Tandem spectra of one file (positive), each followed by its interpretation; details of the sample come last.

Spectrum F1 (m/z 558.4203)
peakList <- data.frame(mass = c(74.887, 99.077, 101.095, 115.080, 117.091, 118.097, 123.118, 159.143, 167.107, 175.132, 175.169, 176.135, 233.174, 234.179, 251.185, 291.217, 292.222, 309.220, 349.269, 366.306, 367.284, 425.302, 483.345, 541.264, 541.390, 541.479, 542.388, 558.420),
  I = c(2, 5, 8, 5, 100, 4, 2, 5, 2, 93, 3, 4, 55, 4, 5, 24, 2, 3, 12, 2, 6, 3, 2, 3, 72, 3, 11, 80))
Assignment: Composition C27H60NO10+; not identified further. Retention 2.7 min.
Fragment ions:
  117.091: C6H13O2+
  175.132: C9H19O3+
  233.174: C12H25O4+
  251.185: C12H27O5+
  291.217: C18H29NO2+•
  541.390: C27H57O10+
  542.388: C26H56NO10+
  558.420: precursor

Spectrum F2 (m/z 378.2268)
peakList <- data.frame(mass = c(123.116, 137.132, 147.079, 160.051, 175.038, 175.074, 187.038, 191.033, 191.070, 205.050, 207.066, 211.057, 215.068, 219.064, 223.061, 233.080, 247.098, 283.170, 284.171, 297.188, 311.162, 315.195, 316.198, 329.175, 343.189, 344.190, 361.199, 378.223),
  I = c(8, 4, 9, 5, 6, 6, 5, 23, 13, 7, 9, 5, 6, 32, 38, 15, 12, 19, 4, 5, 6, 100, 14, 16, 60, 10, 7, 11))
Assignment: Likely formula C21H28O5 ([M+NH4]+, ion C21H32NO5+). Retention 4.1 min.
Fragment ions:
  137.132: C10H17+
  147.079: C10H11O+
  175.038: C10H7O3+
  187.038: C11H7O3+
  191.033: C10H7O4+
  191.070: C11H11O3+
  205.050: C11H9O4+
  219.064: C12H11O4+
  233.080: C13H13O4+
  311.162: C20H23O3+
  315.195: C20H27O3+
  329.175: C20H25O4+
  343.189: C21H27O4+
  361.199: C21H29O5+
  378.223: precursor

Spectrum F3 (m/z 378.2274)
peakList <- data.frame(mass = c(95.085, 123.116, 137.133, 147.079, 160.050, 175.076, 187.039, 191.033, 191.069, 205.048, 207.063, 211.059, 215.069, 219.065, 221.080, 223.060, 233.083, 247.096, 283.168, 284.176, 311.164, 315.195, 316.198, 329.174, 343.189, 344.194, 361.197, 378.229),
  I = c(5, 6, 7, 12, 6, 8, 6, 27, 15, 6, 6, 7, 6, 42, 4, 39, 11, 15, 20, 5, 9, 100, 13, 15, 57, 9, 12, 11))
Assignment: Likely formula C21H28O5 ([M+NH4]+, ion C21H32NO5+). Retention 4.1 min.
Fragment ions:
  95.085: C7H11+
  137.133: C10H17+
  187.039: C11H7O3+
  191.033: C10H7O4+
  191.069: C11H11O3+
  211.059: C10H11O5+
  219.065: C12H11O4+
  223.060: C11H11O5+
  247.096: C14H15O4+
  283.168: C19H23O2+
  311.164: C20H23O3+
  315.195: C20H27O3+
  329.174: C20H25O4+
  343.189: C21H27O4+
  378.229: precursor

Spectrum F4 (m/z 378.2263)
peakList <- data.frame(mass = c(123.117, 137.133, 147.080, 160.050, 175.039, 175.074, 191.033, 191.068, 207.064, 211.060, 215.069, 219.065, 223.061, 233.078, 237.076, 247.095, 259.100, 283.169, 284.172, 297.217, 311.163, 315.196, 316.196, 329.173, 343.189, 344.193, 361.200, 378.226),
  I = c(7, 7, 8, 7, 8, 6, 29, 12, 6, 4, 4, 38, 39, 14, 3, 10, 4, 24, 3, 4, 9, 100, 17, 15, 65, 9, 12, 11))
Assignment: Likely formula C21H28O5 ([M+NH4]+, ion C21H32NO5+). Retention 4.2 min.
Fragment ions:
  147.080: C10H11O+
  175.039: C10H7O3+
  175.074: C11H11O2+
  191.033: C10H7O4+
  207.064: C11H11O4+
  219.065: C12H11O4+
  247.095: C14H15O4+
  283.169: C19H23O2+
  311.163: C20H23O3+
  315.196: C20H27O3+
  329.173: C20H25O4+
  343.189: C21H27O4+
  361.200: C21H29O5+
  378.226: precursor

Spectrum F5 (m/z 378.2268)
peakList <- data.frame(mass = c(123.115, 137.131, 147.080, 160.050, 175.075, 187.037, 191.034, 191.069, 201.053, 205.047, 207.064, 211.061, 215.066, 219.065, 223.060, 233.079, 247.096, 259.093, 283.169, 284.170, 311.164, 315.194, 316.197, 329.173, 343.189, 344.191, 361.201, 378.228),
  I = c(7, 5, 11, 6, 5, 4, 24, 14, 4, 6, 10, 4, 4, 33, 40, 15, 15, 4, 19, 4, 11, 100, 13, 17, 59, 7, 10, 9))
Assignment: Composition C21H32NO5+; not identified further. Retention 4.1 min.
Fragment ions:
  147.080: C10H11O+
  175.075: C11H11O2+
  191.034: C10H7O4+
  191.069: C11H11O3+
  201.053: C12H9O3+
  207.064: C11H11O4+
  219.065: C12H11O4+
  223.060: C11H11O5+
  233.079: C13H13O4+
  247.096: C14H15O4+
  283.169: C19H23O2+
  311.164: C20H23O3+
  315.194: C20H27O3+
  329.173: C20H25O4+
  343.189: C21H27O4+
  361.201: C21H29O5+
  378.228: precursor

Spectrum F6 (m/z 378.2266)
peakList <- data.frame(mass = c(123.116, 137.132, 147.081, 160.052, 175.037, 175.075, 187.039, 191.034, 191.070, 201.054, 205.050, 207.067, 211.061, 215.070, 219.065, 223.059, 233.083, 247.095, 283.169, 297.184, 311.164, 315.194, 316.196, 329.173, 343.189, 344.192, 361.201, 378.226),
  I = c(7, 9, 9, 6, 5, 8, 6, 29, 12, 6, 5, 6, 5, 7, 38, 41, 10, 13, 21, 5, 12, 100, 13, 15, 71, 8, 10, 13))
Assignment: Likely formula C21H28O5 ([M+NH4]+, ion C21H32NO5+). Retention 4.1 min.
Fragment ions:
  137.132: C10H17+
  175.075: C11H11O2+
  191.070: C11H11O3+
  201.054: C12H9O3+
  205.050: C11H9O4+
  219.065: C12H11O4+
  223.059: C11H11O5+
  247.095: C14H15O4+
  283.169: C19H23O2+
  297.184: C20H25O2+
  311.164: C20H23O3+
  315.194: C20H27O3+
  329.173: C20H25O4+
  343.189: C21H27O4+
  361.201: C21H29O5+
  378.226: precursor

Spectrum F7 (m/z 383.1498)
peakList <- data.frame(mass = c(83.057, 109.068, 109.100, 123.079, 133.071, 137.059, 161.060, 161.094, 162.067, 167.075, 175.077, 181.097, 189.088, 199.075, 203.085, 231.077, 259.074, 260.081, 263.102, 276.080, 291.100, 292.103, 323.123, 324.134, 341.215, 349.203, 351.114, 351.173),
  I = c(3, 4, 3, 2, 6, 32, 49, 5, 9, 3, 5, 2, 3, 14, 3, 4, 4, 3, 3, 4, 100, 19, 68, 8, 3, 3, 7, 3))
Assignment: Composition C22H23O6+; not identified further. Class: 2-arylbenzofuran flavonoids. Retention 3.0 min.
Fragment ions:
  137.059: C8H9O2+
  161.060: C10H9O2+
  199.075: C13H11O2+
  291.100: C19H15O3+

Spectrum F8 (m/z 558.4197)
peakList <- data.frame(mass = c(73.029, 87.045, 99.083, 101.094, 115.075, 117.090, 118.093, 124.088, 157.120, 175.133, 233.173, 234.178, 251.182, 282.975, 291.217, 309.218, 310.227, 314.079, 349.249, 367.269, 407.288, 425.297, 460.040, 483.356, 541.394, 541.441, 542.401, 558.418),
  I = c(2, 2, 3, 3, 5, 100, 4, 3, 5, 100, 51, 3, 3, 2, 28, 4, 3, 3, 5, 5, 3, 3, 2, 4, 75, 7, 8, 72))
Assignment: Composition C27H60NO10+; not identified further. Retention 2.8 min.
Fragment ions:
  115.075: C6H11O2+
  117.090: C6H13O2+
  175.133: C9H19O3+
  233.173: C12H25O4+
  291.217: C18H29NO2+•
  367.269: C18H39O7+
  541.394: C27H57O10+
  558.418: precursor

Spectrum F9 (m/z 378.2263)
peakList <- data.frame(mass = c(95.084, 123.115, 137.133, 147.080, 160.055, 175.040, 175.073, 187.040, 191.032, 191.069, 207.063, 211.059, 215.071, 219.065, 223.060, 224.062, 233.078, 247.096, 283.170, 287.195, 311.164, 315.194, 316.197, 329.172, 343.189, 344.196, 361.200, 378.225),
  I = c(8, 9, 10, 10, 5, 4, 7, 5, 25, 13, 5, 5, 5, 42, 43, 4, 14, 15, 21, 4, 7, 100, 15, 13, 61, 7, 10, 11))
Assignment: Likely formula C21H28O5 ([M+NH4]+, ion C21H32NO5+). Retention 4.0 min.
Fragment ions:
  95.084: C7H11+
  147.080: C10H11O+
  191.069: C11H11O3+
  207.063: C11H11O4+
  211.059: C10H11O5+
  219.065: C12H11O4+
  223.060: C11H11O5+
  247.096: C14H15O4+
  311.164: C20H23O3+
  315.194: C20H27O3+
  329.172: C20H25O4+
  343.189: C21H27O4+
  361.200: C21H29O5+
  378.225: precursor

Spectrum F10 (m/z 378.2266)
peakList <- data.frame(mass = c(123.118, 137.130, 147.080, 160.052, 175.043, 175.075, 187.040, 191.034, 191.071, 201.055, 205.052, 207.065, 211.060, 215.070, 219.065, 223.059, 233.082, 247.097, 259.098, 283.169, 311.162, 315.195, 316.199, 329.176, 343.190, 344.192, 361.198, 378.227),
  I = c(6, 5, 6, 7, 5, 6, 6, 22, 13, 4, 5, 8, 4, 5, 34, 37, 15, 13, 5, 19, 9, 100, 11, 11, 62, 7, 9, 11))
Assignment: Composition C21H32NO5+; not identified further. Retention 4.1 min.
Fragment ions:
  147.080: C10H11O+
  175.075: C11H11O2+
  191.034: C10H7O4+
  191.071: C11H11O3+
  207.065: C11H11O4+
  219.065: C12H11O4+
  223.059: C11H11O5+
  247.097: C14H15O4+
  283.169: C19H23O2+
  311.162: C20H23O3+
  315.195: C20H27O3+
  343.190: C21H27O4+
  361.198: C21H29O5+
  378.227: precursor

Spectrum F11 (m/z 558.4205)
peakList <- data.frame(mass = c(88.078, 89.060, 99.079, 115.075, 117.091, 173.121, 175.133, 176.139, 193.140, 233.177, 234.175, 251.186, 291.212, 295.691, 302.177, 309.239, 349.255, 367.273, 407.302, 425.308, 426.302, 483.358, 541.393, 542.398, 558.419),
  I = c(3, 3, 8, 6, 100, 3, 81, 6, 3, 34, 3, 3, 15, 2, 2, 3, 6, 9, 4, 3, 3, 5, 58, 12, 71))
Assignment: Composition C27H60NO10+; not identified further. Retention 2.8 min.
Fragment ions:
  99.079: C6H11O+
  115.075: C6H11O2+
  117.091: C6H13O2+
  175.133: C9H19O3+
  233.177: C15H23NO+•
  541.393: C27H57O10+
  558.419: precursor

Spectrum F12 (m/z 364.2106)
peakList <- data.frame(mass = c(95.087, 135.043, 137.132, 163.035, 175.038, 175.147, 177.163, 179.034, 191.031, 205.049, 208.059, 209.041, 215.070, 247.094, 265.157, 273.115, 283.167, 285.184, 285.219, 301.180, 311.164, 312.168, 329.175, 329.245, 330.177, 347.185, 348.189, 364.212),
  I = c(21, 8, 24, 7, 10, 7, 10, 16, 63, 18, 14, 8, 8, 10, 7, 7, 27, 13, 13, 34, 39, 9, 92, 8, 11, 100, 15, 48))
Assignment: Composition C20H30NO5+; not identified further. Retention 3.8 min.
Fragment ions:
  135.043: C8H7O2+
  137.132: C10H17+
  175.038: C10H7O3+
  177.163: C13H21+
  205.049: C11H9O4+
  208.059: C10H10NO4+
  265.157: C19H21O+
  283.167: C19H23O2+
  285.184: C19H25O2+
  301.180: C19H25O3+
  311.164: C20H23O3+
  329.175: C20H25O4+
  347.185: C20H27O5+
  364.212: precursor

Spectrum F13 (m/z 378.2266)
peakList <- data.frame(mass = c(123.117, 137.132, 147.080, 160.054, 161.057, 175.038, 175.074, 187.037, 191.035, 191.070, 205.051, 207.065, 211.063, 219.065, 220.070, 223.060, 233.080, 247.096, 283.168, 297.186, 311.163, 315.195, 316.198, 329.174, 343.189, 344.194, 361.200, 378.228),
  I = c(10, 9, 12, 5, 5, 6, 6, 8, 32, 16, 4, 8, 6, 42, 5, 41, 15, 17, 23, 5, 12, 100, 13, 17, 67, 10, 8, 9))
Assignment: Likely formula C21H28O5 ([M+NH4]+, ion C21H32NO5+). Retention 4.1 min.
Fragment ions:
  137.132: C10H17+
  147.080: C10H11O+
  175.038: C10H7O3+
  191.070: C11H11O3+
  207.065: C11H11O4+
  219.065: C12H11O4+
  223.060: C11H11O5+
  233.080: C13H13O4+
  247.096: C14H15O4+
  283.168: C19H23O2+
  311.163: C20H23O3+
  315.195: C20H27O3+
  329.174: C20H25O4+
  343.189: C21H27O4+
  361.200: C21H29O5+
  378.228: precursor

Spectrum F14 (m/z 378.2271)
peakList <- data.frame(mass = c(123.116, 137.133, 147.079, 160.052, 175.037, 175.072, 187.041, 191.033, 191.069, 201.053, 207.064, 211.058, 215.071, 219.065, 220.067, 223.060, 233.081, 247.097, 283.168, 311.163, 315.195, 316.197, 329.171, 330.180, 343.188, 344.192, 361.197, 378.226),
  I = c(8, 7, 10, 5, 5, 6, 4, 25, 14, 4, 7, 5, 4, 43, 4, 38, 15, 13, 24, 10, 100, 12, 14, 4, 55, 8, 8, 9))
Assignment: Likely formula C21H28O5 ([M+NH4]+, ion C21H32NO5+). Retention 4.1 min.
Fragment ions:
  147.079: C10H11O+
  191.033: C10H7O4+
  191.069: C11H11O3+
  207.064: C11H11O4+
  211.058: C10H11O5+
  219.065: C12H11O4+
  233.081: C13H13O4+
  247.097: C14H15O4+
  283.168: C19H23O2+
  311.163: C20H23O3+
  315.195: C20H27O3+
  343.188: C21H27O4+
  378.226: precursor

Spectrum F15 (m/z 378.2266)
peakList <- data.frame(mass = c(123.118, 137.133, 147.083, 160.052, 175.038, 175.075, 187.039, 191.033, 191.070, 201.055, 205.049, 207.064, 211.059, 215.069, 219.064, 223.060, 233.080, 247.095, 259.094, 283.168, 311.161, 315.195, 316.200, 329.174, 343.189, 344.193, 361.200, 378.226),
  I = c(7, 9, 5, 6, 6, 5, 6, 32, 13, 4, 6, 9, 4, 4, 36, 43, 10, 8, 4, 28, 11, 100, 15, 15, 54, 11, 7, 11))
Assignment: Likely formula C21H28O5 ([M+NH4]+, ion C21H32NO5+). Retention 4.1 min.
Fragment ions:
  137.133: C10H17+
  175.038: C10H7O3+
  175.075: C11H11O2+
  187.039: C11H7O3+
  191.033: C10H7O4+
  191.070: C11H11O3+
  201.055: C12H9O3+
  205.049: C11H9O4+
  207.064: C11H11O4+
  219.064: C12H11O4+
  223.060: C11H11O5+
  233.080: C13H13O4+
  247.095: C14H15O4+
  283.168: C19H23O2+
  315.195: C20H27O3+
  329.174: C20H25O4+
  343.189: C21H27O4+
  361.200: C21H29O5+
  378.226: precursor

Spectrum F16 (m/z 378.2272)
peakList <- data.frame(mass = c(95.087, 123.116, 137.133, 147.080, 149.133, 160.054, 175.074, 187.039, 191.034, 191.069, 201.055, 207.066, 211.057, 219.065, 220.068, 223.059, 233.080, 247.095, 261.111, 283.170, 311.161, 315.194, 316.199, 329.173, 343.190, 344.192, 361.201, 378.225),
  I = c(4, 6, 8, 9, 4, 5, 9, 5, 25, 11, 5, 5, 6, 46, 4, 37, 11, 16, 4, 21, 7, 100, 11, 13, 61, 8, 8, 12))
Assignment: Likely formula C21H28O5 ([M+NH4]+, ion C21H32NO5+). Retention 4.1 min.
Fragment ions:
  137.133: C10H17+
  147.080: C10H11O+
  175.074: C11H11O2+
  187.039: C11H7O3+
  191.034: C10H7O4+
  191.069: C11H11O3+
  219.065: C12H11O4+
  223.059: C11H11O5+
  233.080: C13H13O4+
  247.095: C14H15O4+
  261.111: C15H17O4+
  315.194: C20H27O3+
  329.173: C20H25O4+
  343.190: C21H27O4+
  361.201: C21H29O5+
  378.225: precursor

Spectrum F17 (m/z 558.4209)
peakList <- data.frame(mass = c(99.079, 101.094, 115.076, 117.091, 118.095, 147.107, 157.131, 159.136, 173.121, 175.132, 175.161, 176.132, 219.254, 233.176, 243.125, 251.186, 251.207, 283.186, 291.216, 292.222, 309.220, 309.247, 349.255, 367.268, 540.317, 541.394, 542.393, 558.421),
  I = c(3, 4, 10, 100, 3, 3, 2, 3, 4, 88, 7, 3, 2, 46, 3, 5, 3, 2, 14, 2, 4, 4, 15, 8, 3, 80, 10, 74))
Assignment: Composition C27H60NO10+; not identified further. Retention 2.7 min.
Fragment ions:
  115.076: C6H11O2+
  117.091: C6H13O2+
  175.132: C9H19O3+
  233.176: C15H23NO+•
  291.216: C15H31O5+
  367.268: C18H39O7+
  541.394: C27H57O10+
  558.421: precursor

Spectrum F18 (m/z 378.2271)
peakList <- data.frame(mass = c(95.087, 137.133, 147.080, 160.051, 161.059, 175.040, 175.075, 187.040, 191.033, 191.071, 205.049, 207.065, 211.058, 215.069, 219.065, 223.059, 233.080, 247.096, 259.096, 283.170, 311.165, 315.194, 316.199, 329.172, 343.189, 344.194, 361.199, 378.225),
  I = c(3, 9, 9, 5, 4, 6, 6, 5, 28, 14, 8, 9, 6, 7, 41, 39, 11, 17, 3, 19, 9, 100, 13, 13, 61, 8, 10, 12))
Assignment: Likely formula C21H28O5 ([M+NH4]+, ion C21H32NO5+). Retention 4.1 min.
Fragment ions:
  137.133: C10H17+
  147.080: C10H11O+
  161.059: C10H9O2+
  175.075: C11H11O2+
  191.033: C10H7O4+
  205.049: C11H9O4+
  207.065: C11H11O4+
  211.058: C10H11O5+
  219.065: C12H11O4+
  223.059: C11H11O5+
  233.080: C13H13O4+
  247.096: C14H15O4+
  283.170: C19H23O2+
  315.194: C20H27O3+
  329.172: C20H25O4+
  343.189: C21H27O4+
  361.199: C21H29O5+
  378.225: precursor

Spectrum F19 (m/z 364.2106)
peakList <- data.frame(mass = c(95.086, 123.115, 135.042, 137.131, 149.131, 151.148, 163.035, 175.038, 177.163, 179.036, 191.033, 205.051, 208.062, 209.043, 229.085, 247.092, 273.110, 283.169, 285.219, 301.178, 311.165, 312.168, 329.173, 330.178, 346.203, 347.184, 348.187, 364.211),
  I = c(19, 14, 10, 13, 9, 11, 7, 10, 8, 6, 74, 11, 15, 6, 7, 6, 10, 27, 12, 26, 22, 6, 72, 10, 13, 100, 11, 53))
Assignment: Composition C20H30NO5+; not identified further. Retention 3.9 min.
Fragment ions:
  151.148: C11H19+
  175.038: C10H7O3+
  177.163: C13H21+
  191.033: C10H7O4+
  209.043: C10H9O5+
  283.169: C19H23O2+
  301.178: C19H25O3+
  329.173: C20H25O4+
  347.184: C20H27O5+
  364.211: precursor

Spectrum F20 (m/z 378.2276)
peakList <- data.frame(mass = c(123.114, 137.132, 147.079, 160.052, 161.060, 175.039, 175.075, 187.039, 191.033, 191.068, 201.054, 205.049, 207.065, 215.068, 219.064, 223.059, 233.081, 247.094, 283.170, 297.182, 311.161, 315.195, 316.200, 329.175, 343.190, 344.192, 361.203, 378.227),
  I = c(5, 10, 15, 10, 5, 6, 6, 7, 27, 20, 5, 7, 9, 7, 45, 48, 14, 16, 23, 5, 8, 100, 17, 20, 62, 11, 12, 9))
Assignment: Likely formula C21H28O5 ([M+NH4]+, ion C21H32NO5+). Retention 4.1 min.
Fragment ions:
  137.132: C10H17+
  147.079: C10H11O+
  160.052: C10H8O2+•
  161.060: C10H9O2+
  175.039: C10H7O3+
  175.075: C11H11O2+
  187.039: C11H7O3+
  191.033: C10H7O4+
  201.054: C12H9O3+
  205.049: C11H9O4+
  207.065: C11H11O4+
  219.064: C12H11O4+
  223.059: C11H11O5+
  233.081: C13H13O4+
  247.094: C14H15O4+
  283.170: C19H23O2+
  315.195: C20H27O3+
  329.175: C20H25O4+
  343.190: C21H27O4+
  378.227: precursor

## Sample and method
Source given for the study: eudicotyledons
Mass spectrometer: Maxis II q-TOF
Preparation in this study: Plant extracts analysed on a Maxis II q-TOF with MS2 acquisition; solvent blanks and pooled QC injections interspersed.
Dataset: Various plant parts
Accession: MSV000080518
